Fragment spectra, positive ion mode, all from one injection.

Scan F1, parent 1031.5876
high (over 20%) | 126.0218 [C2H8NO3S+]	337.2520	462.2667 [C26H40NO4S+]	480.2771 [C26H42NO5S+]
mid (5 to 20%) | 159.1167 [C12H15+]	199.1479 [C15H19+]	209.1323	227.1428 [C16H19O+]	319.2416	498.2878 [C26H44NO6S+]
-> Composition C52H91N2O14S2+; not identified further. Likely class: Steroids and steroid derivatives. Confidence 1.00. Observed at 237 s.
Candidates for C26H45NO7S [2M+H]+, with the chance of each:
- Taurocholic acid, CC(CCC(=O)NCCS(=O)(=O)O)C1CCC2C3C(O)CC4CC(O)CCC4(C)C3CC(O)C12C 0.30
- other 0.70

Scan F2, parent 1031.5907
high (over 20%) | 126.0219 [C2H8NO3S+]	337.2523	462.2670 [C26H40NO4S+]	480.2776 [C26H42NO5S+]
mid (5 to 20%) | 159.1167 [C12H15+]	199.1482 [C15H19+]	209.1325	227.1432 [C16H19O+]	319.2419	498.2881 [C26H44NO6S+]
-> Composition C52H91N2O14S2+; not identified further. Confidence 1.00. Observed at 250 s.
Candidates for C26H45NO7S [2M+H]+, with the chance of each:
- taurohyocholic acid, CC(CCC(=O)NCCS(=O)(=O)O)C1CCC2C3C(O)C(O)C4CC(O)CCC4(C)C3CCC12C 0.30
- other 0.70

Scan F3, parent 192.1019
high (over 20%) | 120.0808 [C8H10N+ (loss of C3H4O2)]	146.0601 [C9H8NO+ (loss of C2H6O)]	146.0964 [C10H12N+ (loss of CH2O2)]	192.1018 [C11H14NO2+ (precursor)]
mid (5 to 20%) | 103.0543 [C8H7+ (loss of C3H7NO2)]	105.0699 [C8H9+ (loss of C3H5NO2)]	110.0713	118.0652 [C8H8N+ (loss of C3H6O2)]	129.0697 [C10H9+ (loss of CH5NO2)]	151.0978
-> Composition C11H14NO2+; not identified further. Confidence 1.00. Observed at 230 s.

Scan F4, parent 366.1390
high (over 20%) | 60.0446 [C2H6NO+]	84.0443 [C4H6NO+]	96.0443 [C5H6NO+]	98.0600 [C5H8NO+]	126.0549 [C6H8NO2+]	138.0550 [C7H8NO2+]	144.0655 [C6H10NO3+]	186.0761 [C8H12NO4+]	204.0866 [C8H14NO5+]	366.1389 [C14H24NO10+ (precursor)]
-> Composition C14H24NO10+; not identified further. Likely class: Organooxygen compounds. Confidence 1.00. Observed at 236 s.

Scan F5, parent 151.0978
high (over 20%) | 68.0496 [C4H6N+ (loss of C3H5N3)]	110.0713 [C5H8N3+ (loss of C2H3N)]	111.0791	124.0870 [C6H10N3+ (loss of HCN)]	151.0978 [C7H11N4+ (precursor)]
mid (5 to 20%) | 56.0498 [C3H6N+ (loss of C4H5N3)]	69.0448 [C3H5N2+ (loss of C4H6N2)]	83.0604 [C4H7N2+ (loss of C3H4N2)]	109.0761 [C6H9N2+ (loss of CH2N2)]	134.0713 [C7H8N3+ (loss of NH3)]
-> Composition C7H11N4+; not identified further. Confidence 0.99. Observed at 254 s.

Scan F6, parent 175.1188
high (over 20%) | 60.0559	70.0652 [C4H8N+]	72.0808 [C4H10N+]	116.0706 [C5H10NO2+ (loss of CH5N3)]	175.1194 [C6H15N4O2+ (precursor)]
mid (5 to 20%) | 84.0808	112.0756	130.0974 [C5H12N3O+ (loss of CH3NO)]	134.0710	158.0923 [C6H12N3O2+ (loss of NH3)]
-> [M+H]+ of C6H14N4O2. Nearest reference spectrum Arginine, N=C(N)NCCCC(N)C(=O)O; the fit is partial, so an isomer is as likely. Observed at 239 s.

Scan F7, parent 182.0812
high (over 20%) | 91.0542 [C7H7+ (loss of C2H5NO3)]	119.0492 [C8H7O+ (loss of CH5NO2)]	123.0441 [C7H7O2+ (loss of C2H5NO)]	136.0758 [C8H10NO+ (loss of CH2O2)]	165.0547 [C9H9O3+ (loss of NH3)]
mid (5 to 20%) | 95.0492 [C6H7O+ (loss of C3H5NO2)]	147.0441 [C9H7O2+ (loss of H2O + NH3)]	182.0808 [C9H12NO3+ (precursor)]
-> Composition C9H12NO3+; not identified further. Likely class: Carboxylic acids and derivatives. Confidence 1.00. Observed at 233 s.

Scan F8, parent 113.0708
high (over 20%) | 69.0336 [C4H5O+ (loss of CH4N2)]	70.0288 [C3H4NO+ (loss of C2H5N)]	83.0604 [C4H7N2+ (loss of CH2O)]	96.0080	113.0709 [C5H9N2O+ (precursor)]
mid (5 to 20%) | 54.0342 [C3H4N+ (loss of C2H5NO)]	70.0653 [C4H8N+ (loss of HNCO)]	81.0448 [C4H5N2+ (loss of CH4O)]	95.0603 [C5H7N2+ (loss of H2O)]	96.0809
-> Composition C5H9N2O+; not identified further. Confidence 1.00. Observed at 252 s.

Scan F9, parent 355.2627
high (over 20%) | 355.2629 [C24H35O2+ (precursor)]
mid (5 to 20%) | 81.0699 [C6H9+]	93.0699 [C7H9+]	95.0856 [C7H11+]	105.0699 [C8H9+]	107.0855 [C8H11+]	119.0856 [C9H11+]	133.1012 [C10H13+]	145.1011 [C11H13+]	159.1168 [C12H15+]
-> Composition C24H35O2+; not identified further. Likely class: Steroids and steroid derivatives. Confidence 1.00. Observed at 237 s.

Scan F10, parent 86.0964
high (over 20%) | 69.0700 [C5H9+ (loss of NH3)]	86.0965 [C5H12N+ (precursor)]
mid (5 to 20%) | 58.0654 [C3H8N+ (loss of C2H4)]
low (up to 5%) | 53.0026	56.0498 [C3H6N+ (loss of C2H6)]	57.0576	68.0496	69.0336	71.0731
-> Composition C5H12N+; not identified further. Confidence 1.00. Observed at 247 s.

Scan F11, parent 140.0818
high (over 20%) | 58.0290 [C2H4NO+ (loss of C4H6N2)]	98.0713 [C4H8N3+ (loss of C2H2O)]	99.0554 [C4H7N2O+ (loss of C2H3N)]	122.0713 [C6H8N3+ (loss of H2O)]	140.0818 [C6H10N3O+ (precursor)]
mid (5 to 20%) | 56.0499 [C3H6N+ (loss of C3H4N2O)]	57.0450 [C2H5N2+ (loss of C4H5NO)]	70.0652 [C4H8N+ (loss of C2H2N2O)]	95.0605 [C5H7N2+ (loss of CH3NO)]	116.9717
-> Likely formula C6H9N3O ([M+H]+, ion C6H10N3O+). Confidence 0.85. Observed at 243 s.

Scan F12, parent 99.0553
high (over 20%) | 99.0553 [C4H7N2O+ (precursor)]
mid (5 to 20%) | 56.0498 [C3H6N+ (loss of HNCO)]	57.0450 [C2H5N2+ (loss of C2H2O)]	58.0290 [C2H4NO+ (loss of C2H3N)]	58.0655	72.0444 [C3H6NO+ (loss of HCN)]	81.0448 [C4H5N2+ (loss of H2O)]	82.0652
low (up to 5%) | 71.0605 [C3H7N2+ (loss of CO)]	82.0287 [C4H4NO+ (loss of NH3)]
-> Composition C4H7N2O+; not identified further. Confidence 1.00. Observed at 243 s.

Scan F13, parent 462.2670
high (over 20%) | 126.0219 [C2H8NO3S+]	159.1168 [C12H15+]	209.1325 [C16H17+]	319.2419 [C24H31+]	337.2524 [C24H33O+]	462.2672 [C26H40NO4S+ (precursor)]
mid (5 to 20%) | 105.0699 [C8H9+]	119.0855 [C9H11+]	145.1012 [C11H13+]	199.1483 [C15H19+]
-> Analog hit: Taurocholic acid | CC(CCC(=O)NCCS(=O)(=O)O)C1CCC2C3C(O)CC4CC(O)CCC4(C)C3CC(O)C12C | [M+H-2H2O]+ | delta -18.0106 | -H2O. Ion formula C26H40NO4S+. Observed at 246 s.

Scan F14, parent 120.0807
high (over 20%) | 56.0498 [C3H6N+ (loss of C5H4)]	74.0601	103.0543 [C8H7+ (loss of NH3)]	120.0808 [C8H10N+ (precursor)]
mid (5 to 20%) | 93.0699 [C7H9+ (loss of HCN)]	102.0550
low (up to 5%) | 91.0543 [C7H7+ (loss of CH3N)]	93.0448
-> Composition C8H10N+; not identified further. Confidence 1.00. Observed at 243 s.

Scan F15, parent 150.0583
high (over 20%) | 56.0498 [C3H6N+ (loss of C2H6O2S)]	61.0109 [C2H5S+ (loss of C3H7NO2)]	102.0550 [C4H8NO2+ (loss of CH4S)]	104.0528 [C4H10NS+ (loss of CH2O2)]	133.0318 [C5H9O2S+ (loss of NH3)]
mid (5 to 20%) | 74.0600 [C3H8NO+ (loss of C2H4OS)]	87.0263 [C4H7S+ (loss of CH5NO2)]	109.0762	110.0839	150.0569 [C5H12NO2S+ (precursor)]
-> Neutral formula C5H11NO2S ([M+H]+); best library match Methionine, SMILES CSCCC(N)C(=O)O. Class: Organic acids and derivatives / Carboxylic acids and derivatives. Observed at 243 s.

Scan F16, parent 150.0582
high (over 20%) | 56.0498 [C3H6N+ (loss of C2H6O2S)]	61.0109 [C2H5S+ (loss of C3H7NO2)]	102.0550 [C4H8NO2+ (loss of CH4S)]	104.0529 [C4H10NS+ (loss of CH2O2)]	133.0318 [C5H9O2S+ (loss of NH3)]
mid (5 to 20%) | 87.0263 [C4H7S+ (loss of CH5NO2)]	105.0700	109.0762	110.0839	150.0569 [C5H12NO2S+ (precursor)]
-> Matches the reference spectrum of Methionine. Formula C5H11NO2S, ion [M+H]+, structure CSCCC(N)C(=O)O. Observed at 253 s.

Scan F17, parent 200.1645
high (over 20%) | 69.0700 [C5H9+]	86.0964 [C5H12N+]	154.1591 [C10H20N+ (loss of CH2O2)]	200.1646 [C11H22NO2+ (precursor)]
mid (5 to 20%) | 70.0653 [C4H8N+]	71.0856 [C5H11+]	81.0447	88.0394 [C3H6NO2+]	98.0965 [C6H12N+]	160.0741
-> Composition C11H22NO2+; not identified further. Likely class: Carboxylic acids and derivatives. Confidence 0.99. Observed at 249 s.

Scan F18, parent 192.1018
high (over 20%) | 120.0808 [C8H10N+ (loss of C3H4O2)]	146.0602 [C9H8NO+ (loss of C2H6O)]	146.0965 [C10H12N+ (loss of CH2O2)]	192.1022 [C11H14NO2+ (precursor)]
mid (5 to 20%) | 105.0700 [C8H9+ (loss of C3H5NO2)]	109.0761	110.0714	118.0652 [C8H8N+ (loss of C3H6O2)]	123.9645	151.0979
-> Composition C11H14NO2+; not identified further. Confidence 1.00. Observed at 244 s.

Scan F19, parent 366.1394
high (over 20%) | 60.0447 [C2H6NO+]	84.0444 [C4H6NO+]	96.0444 [C5H6NO+]	98.0601 [C5H8NO+]	126.0550 [C6H8NO2+]	138.0551 [C7H8NO2+]	144.0656 [C6H10NO3+]	186.0762 [C8H12NO4+]	204.0868 [C8H14NO5+]	366.1390 [C14H24NO10+ (precursor)]
-> Composition C14H24NO10+; not identified further. Likely class: Organooxygen compounds. Confidence 1.00. Observed at 246 s.

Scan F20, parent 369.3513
high (over 20%) | 81.0699 [C6H9+]	95.0855 [C7H11+]	109.1011 [C8H13+]	135.1168 [C10H15+]	147.1167 [C11H15+]	161.1323 [C12H17+]	369.3513 [C27H45+ (precursor)]
mid (5 to 20%) | 105.0699 [C8H9+]	107.0854 [C8H11+]	133.1013 [C10H13+]
-> Composition C27H45+; not identified further. Likely class: Steroids and steroid derivatives. Confidence 1.00. Observed at 240 s.

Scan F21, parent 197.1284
high (over 20%) | 72.0809 [C4H10N+]	81.0448 [C4H5N2+]	91.0542 [C7H7+]
mid (5 to 20%) | 70.0654 [C4H8N+]	84.0443 [C4H6NO+]	86.0600 [C4H8NO+]	86.0964 [C5H12N+]	110.0712	111.0917 [C6H11N2+ (loss of C4H6O2)]	152.1183
-> Composition C10H17N2O2+; not identified further. Confidence 0.95. Observed at 240 s.

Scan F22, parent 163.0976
high (over 20%) | 54.0342 [C3H4N+]	81.0447 [C4H5N2+ (loss of C4H6N2)]	82.0525	122.0713 [C6H8N3+ (loss of C2H3N)]	123.0790 [C6H9N3+•]	136.0869 [C7H10N3+ (loss of HCN)]	163.0978 [C8H11N4+ (precursor)]
mid (5 to 20%) | 95.0603 [C5H7N2+ (loss of C3H4N2)]	121.0760 [C7H9N2+ (loss of CH2N2)]	140.0817
-> Composition C8H11N4+; not identified further. Confidence 1.00. Observed at 236 s.

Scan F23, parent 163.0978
high (over 20%) | 54.0342 [C3H4N+]	81.0448 [C4H5N2+ (loss of C4H6N2)]	82.0526	122.0713 [C6H8N3+ (loss of C2H3N)]	123.0791 [C6H9N3+•]	136.0870 [C7H10N3+ (loss of HCN)]	163.0979 [C8H11N4+ (precursor)]
mid (5 to 20%) | 95.0604 [C5H7N2+ (loss of C3H4N2)]	121.0761 [C7H9N2+ (loss of CH2N2)]	140.0819
-> Composition C8H11N4+; not identified further. Confidence 1.00. Observed at 247 s.

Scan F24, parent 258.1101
high (over 20%) | 104.1070 [C5H14NO+]	258.1100 [C8H21NO6P+ (precursor)]
mid (5 to 20%) | 60.0810 [C3H10N+]	86.0965 [C5H12N+]	124.9999 [C2H6O4P+]	184.0735 [C5H15NO4P+ (loss of C3H6O2)]
-> Composition C8H21NO6P+; not identified further. Likely class: Glycerophospholipids. Confidence 1.00. Observed at 247 s.

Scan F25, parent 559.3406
high (over 20%) | 126.0220 [C2H8NO3S+]	337.2526 [C16H37N2O3S+]	462.2674 [C26H40NO4S+ (loss of C2H11NO3)]	480.2772 [C26H42NO5S+ (loss of C2H9NO2)]
mid (5 to 20%) | 105.0697 [C8H9+]	157.1011 [C12H13+]	159.1170 [C12H15+]	199.1483 [C15H19+]	209.1322	319.2424 [C16H35N2O2S+]
-> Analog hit: Taurocholic acid | CC(CCC(=O)NCCS(=O)(=O)O)C1CCC2C3C(O)CC4CC(O)CCC4(C)C3CC(O)C12C | [M+NH4]+ | delta +26.0157 | +C2H2. That gives C28H47NO7S ([M+NH4]+). Suggests C2H2 more (two carbons and a double bond). The formula is firmer than the structure. Observed at 255 s.

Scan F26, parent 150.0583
high (over 20%) | 56.0498 [C3H6N+ (loss of C2H6O2S)]	61.0109 [C2H5S+ (loss of C3H7NO2)]	102.0550 [C4H8NO2+ (loss of CH4S)]	104.0529 [C4H10NS+ (loss of CH2O2)]	133.0318 [C5H9O2S+ (loss of NH3)]
mid (5 to 20%) | 74.0237 [C2H4NO2+ (loss of C3H8S)]	74.0601 [C3H8NO+ (loss of C2H4OS)]	87.0263 [C4H7S+ (loss of CH5NO2)]	110.0839	150.0570 [C5H12NO2S+ (precursor)]
-> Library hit: Methionine; C5H11NO2S; [M+H]+; CSCCC(N)C(=O)O. Observed at 232 s.

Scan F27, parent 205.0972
high (over 20%) | 118.0650 [C8H8N+ (loss of C3H5NO2)]	146.0600 [C9H8NO+ (loss of C2H5NO)]	188.0705 [C11H10NO2+ (loss of NH3)]
mid (5 to 20%) | 72.0808	113.9637	120.0808	132.0807 [C9H10N+ (loss of C2H3NO2)]	144.0807 [C10H10N+ (loss of CH3NO2)]	154.9900	159.0914 [C10H11N2+ tryptophan immonium]
-> Neutral formula C11H12N2O2 ([M+H]+); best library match Tryptophan, SMILES NC(Cc1c[nH]c2ccccc12)C(=O)O. Observed at 238 s.

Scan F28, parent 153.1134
high (over 20%) | 70.0652 [C4H8N+ (loss of C3H5N3)]	85.0760 [C4H9N2+ (loss of C3H4N2)]	95.0604 [C5H7N2+ (loss of C2H6N2)]	110.0350	110.0713 [C5H8N3+ (loss of C2H5N)]	111.0795	111.0916 [C6H11N2+ (loss of CH2N2)]	112.0869 [C5H10N3+ (loss of C2H3N)]	136.0869 [C7H10N3+ (loss of NH3)]	153.1136 [C7H13N4+ (precursor)]
-> Composition C7H13N4+; not identified further. Confidence 1.00. Observed at 250 s.

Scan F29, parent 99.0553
high (over 20%) | 99.0553 [C4H7N2O+ (precursor)]
mid (5 to 20%) | 56.0498 [C3H6N+ (loss of HNCO)]	57.0450 [C2H5N2+ (loss of C2H2O)]	58.0290 [C2H4NO+ (loss of C2H3N)]	81.0447 [C4H5N2+ (loss of H2O)]	82.0652
low (up to 5%) | 58.0654	71.0604 [C3H7N2+ (loss of CO)]	72.0444 [C3H6NO+ (loss of HCN)]	82.0288 [C4H4NO+ (loss of NH3)]
-> Composition C4H7N2O+; not identified further. Confidence 1.00. Observed at 232 s.

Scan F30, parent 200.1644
high (over 20%) | 69.0700 [C5H9+]	86.0964 [C5H12N+]	154.1590 [C10H20N+ (loss of CH2O2)]	200.1645 [C11H22NO2+ (precursor)]
mid (5 to 20%) | 70.0652 [C4H8N+]	71.0856 [C5H11+]	81.0447	88.0393 [C3H6NO2+]	98.0964 [C6H12N+]	160.0744
-> Composition C11H22NO2+; not identified further. Confidence 0.99. Observed at 239 s.

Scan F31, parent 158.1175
high (over 20%) | 56.0498 [C3H6N+]	86.0964 [C5H12N+ (loss of C3H4O2)]	102.0550 [C4H8NO2+ (loss of C4H8)]	112.1121 [C7H14N+ (loss of CH2O2)]	158.1174 [C8H16NO2+ (precursor)]
mid (5 to 20%) | 69.0700 [C5H9+ (loss of C3H7NO2)]	70.0652 [C4H8N+ (loss of C4H8O2)]	87.0553	112.0758 [C6H10NO+ (loss of C2H6O)]	130.1227 [C7H16NO+ (loss of CO)]
-> Likely formula C8H15NO2 ([M+H]+, ion C8H16NO2+). Likely class: Carboxylic acids and derivatives. Confidence 0.88. Observed at 237 s.
Candidates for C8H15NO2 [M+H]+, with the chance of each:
- 2-(ethenylamino)-4-methylpentanoic acid, C=CNC(CC(C)C)C(=O)O 0.13
- 2-methyl-4-(2-methylpropyl)-1,3-oxazolidin-5-one, CC(C)CC1NC(C)OC1=O 0.04
- other 0.83

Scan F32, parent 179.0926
high (over 20%) | 56.0134 [C2H2NO+]	95.0604 [C5H7N2+ (loss of C3H4N2O)]	137.0822 [C6H9N4+ (loss of C2H2O)]	179.0934 [C8H11N4O+ (precursor)]
mid (5 to 20%) | 68.0496 [C4H6N+]	97.0397 [C4H5N2O+ (loss of C4H6N2)]	110.0713 [C5H8N3+ (loss of C3H3NO)]	120.0557 [C6H6N3+ (loss of C2H5NO)]	136.0870 [C7H10N3+ (loss of HNCO)]	138.1026
-> Composition C8H11N4O+; not identified further. Confidence 0.98. Observed at 251 s.

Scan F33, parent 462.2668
high (over 20%) | 105.0699 [C8H9+]	126.0219 [C2H8NO3S+]	159.1168 [C12H15+]	209.1324 [C16H17+]	319.2417 [C24H31+]	337.2523 [C24H33O+]	462.2669 [C26H40NO4S+ (precursor)]
mid (5 to 20%) | 119.0855 [C9H11+]	157.1011 [C12H13+]	227.1431
-> Level 3: related to the [M+H-2H2O]+ ion of Taurocholic acid, CC(CCC(=O)NCCS(=O)(=O)O)C1CCC2C3C(O)CC4CC(O)CCC4(C)C3CC(O)C12C, with -H2O (-18.0106 Da). Ion formula C26H40NO4S+. Observed at 236 s.

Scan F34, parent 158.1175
high (over 20%) | 56.0498 [C3H6N+]	69.0700 [C5H9+ (loss of C3H7NO2)]	86.0964 [C5H12N+ (loss of C3H4O2)]	102.0550 [C4H8NO2+ (loss of C4H8)]	112.1121 [C7H14N+ (loss of CH2O2)]	158.1175 [C8H16NO2+ (precursor)]
mid (5 to 20%) | 70.0652 [C4H8N+ (loss of C4H8O2)]	87.0553	112.0757 [C6H10NO+ (loss of C2H6O)]	130.1227 [C7H16NO+ (loss of CO)]
-> Likely formula C8H15NO2 ([M+H]+, ion C8H16NO2+). Likely class: Carboxylic acids and derivatives. Confidence 0.88. Observed at 248 s.
Candidates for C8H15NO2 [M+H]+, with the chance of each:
- 2-(ethenylamino)-4-methylpentanoic acid, C=CNC(CC(C)C)C(=O)O 0.13
- 2-methyl-4-(2-methylpropyl)-1,3-oxazolidin-5-one, CC(C)CC1NC(C)OC1=O 0.04
- other 0.83

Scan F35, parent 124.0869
high (over 20%) | 124.0870 [C6H10N3+ (precursor)]
mid (5 to 20%) | 81.0448 [C4H5N2+ (loss of C2H5N)]	83.0604 [C4H7N2+ (loss of C2H3N)]
low (up to 5%) | 54.0342 [C3H4N+ (loss of C3H6N2)]	56.0498 [C3H6N+ (loss of C3H4N2)]	80.0497 [C5H6N+ (loss of CH4N2)]	96.0444	97.0396	97.0764 [C5H9N2+ (loss of HCN)]	107.0605 [C6H7N2+ (loss of NH3)]
-> Composition C6H10N3+; not identified further. Confidence 1.00. Observed at 255 s.

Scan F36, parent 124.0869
high (over 20%) | 124.0870 [C6H10N3+ (precursor)]
mid (5 to 20%) | 81.0448 [C4H5N2+ (loss of C2H5N)]	83.0604 [C4H7N2+ (loss of C2H3N)]	107.0604 [C6H7N2+ (loss of NH3)]
low (up to 5%) | 54.0342 [C3H4N+ (loss of C3H6N2)]	56.0498 [C3H6N+ (loss of C3H4N2)]	80.0496 [C5H6N+ (loss of CH4N2)]	82.0652 [C5H8N+ (loss of CH2N2)]	96.0444	97.0760 [C5H9N2+ (loss of HCN)]
-> Composition C6H10N3+; not identified further. Confidence 1.00. Observed at 245 s.

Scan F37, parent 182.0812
high (over 20%) | 91.0542 [C7H7+ (loss of C2H5NO3)]	119.0492 [C8H7O+ (loss of CH5NO2)]	123.0441 [C7H7O2+ (loss of C2H5NO)]	136.0758 [C8H10NO+ (loss of CH2O2)]	165.0547 [C9H9O3+ (loss of NH3)]
mid (5 to 20%) | 95.0492 [C6H7O+ (loss of C3H5NO2)]	147.0441 [C9H7O2+ (loss of H2O + NH3)]	182.0812 [C9H12NO3+ (precursor)]
-> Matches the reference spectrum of Tyrosine. Formula C9H11NO3, ion [M+H]+, structure c1(CC(N)C(=O)O)ccc(O)cc1. Compound class: Organic acids and derivatives / Carboxylic acids and derivatives. Observed at 244 s.

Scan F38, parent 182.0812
high (over 20%) | 91.0542 [C7H7+ (loss of C2H5NO3)]	119.0491 [C8H7O+ (loss of CH5NO2)]	123.0440 [C7H7O2+ (loss of C2H5NO)]	136.0758 [C8H10NO+ (loss of CH2O2)]	165.0546 [C9H9O3+ (loss of NH3)]
mid (5 to 20%) | 95.0492 [C6H7O+ (loss of C3H5NO2)]	147.0440 [C9H7O2+ (loss of H2O + NH3)]
-> Composition C9H12NO3+; not identified further. Likely class: Carboxylic acids and derivatives. Confidence 1.00. Observed at 255 s.

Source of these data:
Source: Mus musculus
Mass spectrometer: Q Exactive
Study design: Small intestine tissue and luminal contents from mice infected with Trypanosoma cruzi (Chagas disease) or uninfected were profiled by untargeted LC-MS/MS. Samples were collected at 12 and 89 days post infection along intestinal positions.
Material: small intestine contents
Treatment: uninfected control
Time: 12 days post infection
Method: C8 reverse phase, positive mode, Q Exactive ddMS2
Study: Mice GIMap Small-Intestine Positive
